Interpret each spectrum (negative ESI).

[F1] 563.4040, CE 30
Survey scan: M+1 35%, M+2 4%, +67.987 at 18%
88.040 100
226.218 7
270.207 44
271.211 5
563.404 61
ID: The ion is C30H56N2NaO6-. This ion alone may not settle the call. (p = 0.96). RT = 811 s.
Peak formulas, by exact mass: 563.404 C30H56N2NaO6- (precursor) | 270.207 C15H28NO3- | 226.218 C14H28NO- | 88.040 C3H6NO2-

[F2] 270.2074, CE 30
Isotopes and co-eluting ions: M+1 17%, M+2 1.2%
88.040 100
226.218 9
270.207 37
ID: The ion is C15H28NO3-. Likely class: Carboxylic acids and derivatives. Possibly formed in the source. (p = 1.00). RT = 811 s.
Peak formulas, by exact mass: 270.207 C15H28NO3- (precursor) | 226.218 C14H28NO- | 88.040 C3H6NO2-

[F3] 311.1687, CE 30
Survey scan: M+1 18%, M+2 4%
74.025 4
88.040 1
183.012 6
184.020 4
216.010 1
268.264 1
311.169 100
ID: Likely formula C17H28O3S ([M-H]-, ion C17H27O3S-). Likely class: Benzene and substituted derivatives. (p = 0.90). RT = 858 s.
Structure candidates for C17H28O3S [M-H]-, most likely first: 4-undecylbenzenesulfonic acid, CCCCCCCCCCCc1ccc(S(=O)(=O)O)cc1 (0.11) | 4-undecan-3-ylbenzenesulfonic acid, CCCCCCCCC(CC)c1ccc(S(=O)(=O)O)cc1 (0.08) | 4-undecan-4-ylbenzenesulfonic acid, CCCCCCCC(CCC)c1ccc(S(=O)(=O)O)cc1 (in silico) (0.03) | something else (0.78)
Peak formulas, by exact mass: 311.169 C17H27O3S- (precursor) | 184.020 C8H8O3S-• | 183.012 C8H7O3S-

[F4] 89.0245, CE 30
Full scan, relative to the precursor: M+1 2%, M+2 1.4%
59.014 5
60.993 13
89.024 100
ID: Likely formula C3H6O3 ([M-H]-, ion C3H5O3-). (p = 0.98). RT = 1167 s.
Structure candidates for C3H6O3 [M-H]-, most likely first: 3-hydroxypropionic acid, O=C(O)CCO (0.16) | Lactic acid, CC(O)C(=O)O (0.08) | monoethyl carbonate, CCOC(=O)O (0.08) | oxetane-2,2-diol, OC1(O)CCO1 (0.07) | Methoxyacetic acid, COCC(=O)O (0.05) | something else (0.56)
Peak formulas, by exact mass: 89.024 C3H5O3- (precursor) | 60.993 CHO3- | 59.014 C2H3O2-

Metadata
Mass spectrometer: Thermo Scientific Q Exactive Plus
Accession: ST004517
